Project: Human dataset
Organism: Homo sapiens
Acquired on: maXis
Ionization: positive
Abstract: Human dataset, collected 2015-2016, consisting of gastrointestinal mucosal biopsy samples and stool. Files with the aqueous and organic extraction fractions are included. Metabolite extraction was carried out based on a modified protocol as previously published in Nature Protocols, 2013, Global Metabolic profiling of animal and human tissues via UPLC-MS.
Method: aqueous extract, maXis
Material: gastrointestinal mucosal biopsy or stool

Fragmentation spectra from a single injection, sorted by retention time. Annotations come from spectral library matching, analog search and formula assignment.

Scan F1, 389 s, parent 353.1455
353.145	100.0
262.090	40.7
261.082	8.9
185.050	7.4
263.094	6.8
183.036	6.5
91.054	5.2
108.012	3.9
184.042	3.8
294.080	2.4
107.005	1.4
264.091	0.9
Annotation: [M]+ of Benzyltriphenylphosphonium (C25H22P); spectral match. c1ccc(C[P+](c2ccccc2)(c2ccccc2)c2ccccc2)cc1.
Fragment ions: m/z 353.145 C25H22P+ (precursor) | m/z 261.082 C18H14P+ | m/z 185.050 C12H10P+ | m/z 183.036 C12H8P+

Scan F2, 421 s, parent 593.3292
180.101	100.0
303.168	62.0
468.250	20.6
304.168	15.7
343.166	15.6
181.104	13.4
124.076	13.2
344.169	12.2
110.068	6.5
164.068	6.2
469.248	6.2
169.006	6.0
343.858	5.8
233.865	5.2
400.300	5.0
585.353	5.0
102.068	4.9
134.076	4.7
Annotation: Likely formula C33H44N4O6 ([M+H]+, ion C33H45N4O6+). (p = 0.92).
Fragment ions: m/z 469.248 C30H33N2O3+ | m/z 400.300 C29H38N+ | m/z 304.168 C21H22NO+ | m/z 303.168 C17H23N2O3+ | m/z 180.101 C10H14NO2+ | m/z 124.076 C7H10NO+
Possible structures for C33H44N4O6 [M+H]+ (probability): Urobilinogen, CCC1=C(C)C(Cc2[nH]c(Cc3[nH]c(CC4NC(=O)C(C)=C4CC)c(C)c3CCC(=O)O)c(CCC(=O)O)c2C)NC1=O 0.47 | CCC1=C(C)C(Cc2[nH]c(Cc3[nH]c(CC4NC(=O)C(CC)=C4C)c(C)c3CCC(=O)O)c(CCC(=O)O)c2C)NC1=O 0.14 | not listed 0.39

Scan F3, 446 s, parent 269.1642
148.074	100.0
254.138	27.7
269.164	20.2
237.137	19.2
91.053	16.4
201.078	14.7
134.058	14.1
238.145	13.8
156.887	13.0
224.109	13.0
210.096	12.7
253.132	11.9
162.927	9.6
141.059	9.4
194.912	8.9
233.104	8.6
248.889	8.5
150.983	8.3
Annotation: Likely formula C17H20N2O ([M+H]+, ion C17H21N2O+). (p = 0.97).
Fragment ions: m/z 269.164 C17H21N2O+ (precursor) | m/z 253.132 C16H17N2O+ | m/z 237.137 C16H17N2+ | m/z 148.074 C9H10NO+ | m/z 134.058 C8H8NO+ | m/z 91.053 C7H7+
Possible structures for C17H20N2O [M+H]+ (probability): Michler`s ketone, CN(C)c1ccc(C(=O)c2ccc(N(C)C)cc2)cc1 0.36 | not listed 0.64

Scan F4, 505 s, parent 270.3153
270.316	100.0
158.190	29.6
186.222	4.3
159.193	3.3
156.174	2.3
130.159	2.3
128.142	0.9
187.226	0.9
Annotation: Composition C18H40N+; not identified further. Possibly formed in the source. (p = 1.00).
Fragment ions: m/z 270.316 C18H40N+ (precursor) | m/z 186.222 C12H28N+ | m/z 158.190 C10H24N+ | m/z 156.174 C10H22N+ | m/z 130.159 C8H20N+

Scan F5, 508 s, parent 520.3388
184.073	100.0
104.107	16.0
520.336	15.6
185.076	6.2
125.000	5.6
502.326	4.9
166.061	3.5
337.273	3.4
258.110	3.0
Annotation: Fragments are those of a lysophosphatidylcholine. Mass fits LPC 18:2, C26H50NO7P, as [M+H]+.
Fragment ions: m/z 520.336 C26H51NO7P+ (precursor) | m/z 502.326 C26H49NO6P+ | m/z 184.073 C5H15NO4P+ | m/z 125.000 C2H6O4P+ | m/z 104.107 C5H14NO+

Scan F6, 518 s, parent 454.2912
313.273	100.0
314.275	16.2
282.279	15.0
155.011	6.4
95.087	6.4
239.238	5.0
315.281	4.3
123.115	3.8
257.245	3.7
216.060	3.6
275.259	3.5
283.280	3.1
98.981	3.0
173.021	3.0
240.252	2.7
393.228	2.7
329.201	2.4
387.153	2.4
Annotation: Lipid: LPE 16:0 (C21H44NO7P, [M+H]+).
Fragment ions: m/z 313.273 C19H37O3+ | m/z 282.279 C18H36NO+ | m/z 239.238 C16H31O+

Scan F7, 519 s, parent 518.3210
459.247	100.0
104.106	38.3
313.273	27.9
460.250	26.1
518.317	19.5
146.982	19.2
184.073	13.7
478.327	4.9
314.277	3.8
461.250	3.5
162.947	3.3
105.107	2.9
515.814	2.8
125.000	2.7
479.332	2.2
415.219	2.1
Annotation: [M+Na]+ of LPC 16:0, C24H50NO7P. (p = 0.95).
Fragment ions: m/z 518.317 C24H50NNaO7P+ (precursor) | m/z 459.247 C21H41NaO7P+ | m/z 313.273 C19H37O3+ | m/z 146.982 C2H5NaO4P+ | m/z 104.106 C5H14NO+

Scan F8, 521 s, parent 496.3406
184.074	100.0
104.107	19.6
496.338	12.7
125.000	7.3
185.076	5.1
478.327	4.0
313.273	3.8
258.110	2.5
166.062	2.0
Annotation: Fragments are those of a lysophosphatidylcholine. Mass fits LPC 16:0, C24H50NO7P, as [M+H]+.
Fragment ions: m/z 496.338 C24H51NO7P+ (precursor) | m/z 478.327 C24H49NO6P+ | m/z 125.000 C2H6O4P+ | m/z 104.107 C5H14NO+

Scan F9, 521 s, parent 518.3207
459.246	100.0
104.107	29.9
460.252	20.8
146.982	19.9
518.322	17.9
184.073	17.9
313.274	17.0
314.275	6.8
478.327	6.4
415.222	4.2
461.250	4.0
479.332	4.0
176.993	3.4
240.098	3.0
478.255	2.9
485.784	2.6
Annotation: [M+Na]+ of LPC 16:0, C24H50NO7P. (p = 0.95).
Fragment ions: m/z 518.322 C24H50NNaO7P+ (precursor) | m/z 459.246 C21H41NaO7P+ | m/z 415.222 C19H37NaO6P+ | m/z 313.274 C19H37O3+ | m/z 146.982 C2H5NaO4P+ | m/z 104.107 C5H14NO+

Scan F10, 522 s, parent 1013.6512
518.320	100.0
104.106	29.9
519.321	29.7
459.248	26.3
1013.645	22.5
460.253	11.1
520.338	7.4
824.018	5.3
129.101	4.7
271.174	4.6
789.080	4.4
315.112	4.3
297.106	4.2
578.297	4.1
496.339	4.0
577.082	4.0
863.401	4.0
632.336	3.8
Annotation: Composition C48H100N2NaO14P2+; not identified further. This ion alone may not settle the call. (p = 0.95).
Fragment ions: m/z 1013.645 C48H100N2NaO14P2+ (precursor) | m/z 578.297 C25H51NNaO8P2+ | m/z 129.101 C6H13N2O+ | m/z 104.106 C5H14NO+

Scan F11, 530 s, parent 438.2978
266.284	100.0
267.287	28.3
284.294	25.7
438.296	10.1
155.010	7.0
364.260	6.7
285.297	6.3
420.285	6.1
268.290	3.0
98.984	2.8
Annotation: Tentative: LPE O-16:1 (C21H44NO6P, [M+H]+).
Fragment ions: m/z 438.296 C21H45NO6P+ (precursor) | m/z 420.285 C21H43NO5P+ | m/z 364.260 C18H39NO4P+ | m/z 284.294 C18H38NO+ | m/z 266.284 C18H36N+ | m/z 155.010 C3H8O5P+ | m/z 98.984 H4O4P+

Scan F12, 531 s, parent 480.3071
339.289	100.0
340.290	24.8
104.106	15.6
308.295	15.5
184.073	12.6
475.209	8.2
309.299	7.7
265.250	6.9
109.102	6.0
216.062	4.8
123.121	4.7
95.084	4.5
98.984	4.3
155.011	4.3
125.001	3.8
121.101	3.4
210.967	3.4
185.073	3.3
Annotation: Composition C23H47NO7P+; not identified further. (p = 1.00).
Fragment ions: m/z 339.289 C21H39O3+ | m/z 308.295 C20H38NO+ | m/z 265.250 C18H33O+ | m/z 216.062 C5H15NO6P+ | m/z 184.073 C5H15NO4P+ | m/z 155.011 C3H8O5P+ | m/z 104.106 C5H14NO+ | m/z 98.984 H4O4P+ | m/z 95.084 C7H11+

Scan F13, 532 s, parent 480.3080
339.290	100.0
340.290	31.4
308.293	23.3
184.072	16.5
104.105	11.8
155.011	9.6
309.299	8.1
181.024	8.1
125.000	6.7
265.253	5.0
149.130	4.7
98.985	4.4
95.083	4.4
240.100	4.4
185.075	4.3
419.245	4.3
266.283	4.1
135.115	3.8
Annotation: Composition C23H47NO7P+; not identified further. (p = 1.00).
Fragment ions: m/z 339.290 C21H39O3+ | m/z 308.293 C20H38NO+ | m/z 266.283 C18H36N+ | m/z 265.253 C18H33O+ | m/z 184.072 C5H15NO4P+ | m/z 181.024 C5H10O5P+ | m/z 125.000 C2H6O4P+ | m/z 104.105 C5H14NO+ | m/z 98.985 H4O4P+

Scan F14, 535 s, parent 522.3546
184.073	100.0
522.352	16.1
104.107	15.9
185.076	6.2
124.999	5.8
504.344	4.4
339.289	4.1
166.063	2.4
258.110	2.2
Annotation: Fragments are those of a lysophosphatidylcholine. Mass fits LPC 18:1, C26H52NO7P, as [M+H]+.
Fragment ions: m/z 522.352 C26H53NO7P+ (precursor) | m/z 504.344 C26H51NO6P+ | m/z 339.289 C21H39O3+ | m/z 124.999 C2H6O4P+ | m/z 104.107 C5H14NO+

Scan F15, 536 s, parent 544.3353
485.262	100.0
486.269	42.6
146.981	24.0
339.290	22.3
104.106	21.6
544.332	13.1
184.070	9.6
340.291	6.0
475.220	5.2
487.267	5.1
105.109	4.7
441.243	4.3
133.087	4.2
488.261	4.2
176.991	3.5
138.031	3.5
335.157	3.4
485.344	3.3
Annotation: Likely formula C26H52NO7P ([M+Na]+, ion C26H52NNaO7P+). (p = 0.96).
Fragment ions: m/z 544.332 C26H52NNaO7P+ (precursor) | m/z 485.262 C23H43NaO7P+ | m/z 146.981 C2H5NaO4P+ | m/z 104.106 C5H14NO+

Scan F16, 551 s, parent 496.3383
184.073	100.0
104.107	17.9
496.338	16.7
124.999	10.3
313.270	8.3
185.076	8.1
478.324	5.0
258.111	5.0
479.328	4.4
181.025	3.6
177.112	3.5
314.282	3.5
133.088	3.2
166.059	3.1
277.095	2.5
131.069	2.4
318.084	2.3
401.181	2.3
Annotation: Fragments are those of a lysophosphatidylcholine. Mass fits LPC 16:0, C24H50NO7P, as [M+H]+.
Fragment ions: m/z 496.338 C24H51NO7P+ (precursor) | m/z 478.324 C24H49NO6P+ | m/z 313.270 C19H37O3+ | m/z 184.073 C5H15NO4P+ | m/z 124.999 C2H6O4P+ | m/z 104.107 C5H14NO+

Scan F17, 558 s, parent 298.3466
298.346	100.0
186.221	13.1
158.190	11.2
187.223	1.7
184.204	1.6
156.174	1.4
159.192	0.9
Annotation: Composition C20H44N+; not identified further. (p = 1.00).
Fragment ions: m/z 298.346 C20H44N+ (precursor) | m/z 186.221 C12H28N+ | m/z 184.204 C12H26N+ | m/z 158.190 C10H24N+ | m/z 156.174 C10H22N+

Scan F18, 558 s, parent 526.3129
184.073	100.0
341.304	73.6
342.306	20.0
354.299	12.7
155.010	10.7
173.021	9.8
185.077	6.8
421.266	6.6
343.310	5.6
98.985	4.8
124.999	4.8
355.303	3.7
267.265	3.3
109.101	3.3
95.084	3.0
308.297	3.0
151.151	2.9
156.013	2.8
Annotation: [M+H]+ of LPS 18:0, C24H48NO9P. (p = 0.93).
Fragment ions: m/z 354.299 C21H40NO3+ | m/z 341.304 C21H41O3+ | m/z 184.073 C5H15NO4P+ | m/z 155.010 C3H8O5P+ | m/z 124.999 C2H6O4P+

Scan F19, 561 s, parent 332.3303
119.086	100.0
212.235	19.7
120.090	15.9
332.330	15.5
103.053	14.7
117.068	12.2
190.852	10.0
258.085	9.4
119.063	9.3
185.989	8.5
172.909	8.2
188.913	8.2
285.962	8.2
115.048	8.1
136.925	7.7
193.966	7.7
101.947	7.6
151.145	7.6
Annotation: Composition C23H42N+; not identified further. (p = 0.96).
Fragment ions: m/z 332.330 C23H42N+ (precursor) | m/z 212.235 C14H30N+ | m/z 119.086 C9H11+ | m/z 117.068 C9H9+ | m/z 103.053 C8H7+

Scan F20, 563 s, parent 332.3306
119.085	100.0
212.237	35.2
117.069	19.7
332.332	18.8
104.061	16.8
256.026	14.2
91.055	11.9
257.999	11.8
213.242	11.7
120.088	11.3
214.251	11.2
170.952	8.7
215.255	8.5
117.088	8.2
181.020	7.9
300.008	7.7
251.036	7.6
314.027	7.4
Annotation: Composition C23H42N+; not identified further. (p = 0.96).
Fragment ions: m/z 332.332 C23H42N+ (precursor) | m/z 214.251 C14H32N+ | m/z 212.237 C14H30N+ | m/z 119.085 C9H11+ | m/z 117.069 C9H9+ | m/z 91.055 C7H7+

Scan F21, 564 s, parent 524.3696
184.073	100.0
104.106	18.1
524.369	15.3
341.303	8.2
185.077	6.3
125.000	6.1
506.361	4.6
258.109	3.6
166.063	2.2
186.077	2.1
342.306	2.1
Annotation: Level 3: LPC 18:0 | C26H54NO7P | [M+H]+.
Fragment ions: m/z 524.369 C26H55NO7P+ (precursor) | m/z 506.361 C26H53NO6P+ | m/z 341.303 C21H41O3+ | m/z 184.073 C5H15NO4P+ | m/z 125.000 C2H6O4P+ | m/z 104.106 C5H14NO+

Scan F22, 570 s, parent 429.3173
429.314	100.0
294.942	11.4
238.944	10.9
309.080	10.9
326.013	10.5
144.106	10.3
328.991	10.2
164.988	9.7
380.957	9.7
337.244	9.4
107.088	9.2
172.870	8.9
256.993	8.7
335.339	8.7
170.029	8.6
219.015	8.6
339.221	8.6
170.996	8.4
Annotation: No confident match or formula.

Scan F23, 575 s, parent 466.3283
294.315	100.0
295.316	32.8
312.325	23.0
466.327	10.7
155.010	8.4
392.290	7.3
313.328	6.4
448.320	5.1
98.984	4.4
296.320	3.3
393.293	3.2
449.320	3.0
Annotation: Likely formula C23H48NO6P ([M+H]+, ion C23H49NO6P+). (p = 0.98).
Fragment ions: m/z 466.327 C23H49NO6P+ (precursor) | m/z 448.320 C23H47NO5P+ | m/z 392.290 C20H43NO4P+ | m/z 312.325 C20H42NO+ | m/z 294.315 C20H40N+ | m/z 155.010 C3H8O5P+ | m/z 98.984 H4O4P+
Possible structures for C23H48NO6P [M+H]+ (probability): CCCCCCCCC=CCCCCCCCCNCCOP(=O)(O)OCC(O)CO (in silico) 0.09 | not listed 0.91

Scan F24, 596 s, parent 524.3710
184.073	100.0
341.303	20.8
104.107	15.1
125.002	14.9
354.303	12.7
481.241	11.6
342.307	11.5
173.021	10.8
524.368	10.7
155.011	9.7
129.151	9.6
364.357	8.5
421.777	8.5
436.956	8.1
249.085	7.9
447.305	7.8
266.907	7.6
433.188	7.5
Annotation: lysophosphatidylcholine; LPC 18:0; C26H54NO7P; [M+H]+.
Fragment ions: m/z 524.368 C26H55NO7P+ (precursor) | m/z 364.357 C24H46NO+ | m/z 341.303 C21H41O3+ | m/z 184.073 C5H15NO4P+ | m/z 173.021 C3H10O6P+ | m/z 104.107 C5H14NO+

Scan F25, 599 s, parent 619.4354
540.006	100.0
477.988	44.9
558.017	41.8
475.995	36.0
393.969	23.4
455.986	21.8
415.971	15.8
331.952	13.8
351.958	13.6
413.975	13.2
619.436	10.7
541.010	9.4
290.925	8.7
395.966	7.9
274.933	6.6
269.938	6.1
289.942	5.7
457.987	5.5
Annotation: No confident match or formula.

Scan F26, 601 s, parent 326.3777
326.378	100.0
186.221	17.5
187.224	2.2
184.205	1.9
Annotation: [M]+ of C22H48N: Didecyl-dimethylammonium, CCCCCCCCCC[N+](C)(C)CCCCCCCCCC, or an isomer much like it. (p = 0.95).
Fragment ions: m/z 326.378 C22H48N+ (precursor) | m/z 186.221 C12H28N+ | m/z 184.205 C12H26N+
Possible structures for C22H48N [M]+ (probability): Didecyl-dimethylammonium, CCCCCCCCCC[N+](C)(C)CCCCCCCCCC 0.50 | not listed 0.50

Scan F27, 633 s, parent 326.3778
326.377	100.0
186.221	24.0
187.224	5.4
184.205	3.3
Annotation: [M]+ of C22H48N: Didecyl-dimethylammonium, CCCCCCCCCC[N+](C)(C)CCCCCCCCCC, or an isomer much like it. (p = 0.95).
Fragment ions: m/z 326.377 C22H48N+ (precursor) | m/z 186.221 C12H28N+ | m/z 184.205 C12H26N+
Possible structures for C22H48N [M]+ (probability): Didecyl-dimethylammonium, CCCCCCCCCC[N+](C)(C)CCCCCCCCCC 0.50 | not listed 0.50

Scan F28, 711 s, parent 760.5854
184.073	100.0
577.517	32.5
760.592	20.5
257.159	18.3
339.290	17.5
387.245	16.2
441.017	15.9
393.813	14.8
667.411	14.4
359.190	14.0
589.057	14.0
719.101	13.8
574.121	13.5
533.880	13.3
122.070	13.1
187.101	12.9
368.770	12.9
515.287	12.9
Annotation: [M+H]+ of PC 34:1, C42H82NO8P (rule-based lipid annotation).
Fragment ions: m/z 577.517 C37H69O4+ | m/z 184.073 C5H15NO4P+

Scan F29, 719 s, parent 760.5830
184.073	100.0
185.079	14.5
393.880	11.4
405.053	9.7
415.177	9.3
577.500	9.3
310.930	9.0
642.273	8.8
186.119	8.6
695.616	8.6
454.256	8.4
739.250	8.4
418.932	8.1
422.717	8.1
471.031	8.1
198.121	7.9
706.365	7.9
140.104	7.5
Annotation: PC 34:1, C42H82NO8P, [M+H]+; phosphatidylcholine by its class-specific fragments.
Fragment ions: m/z 454.256 C20H41NO8P+
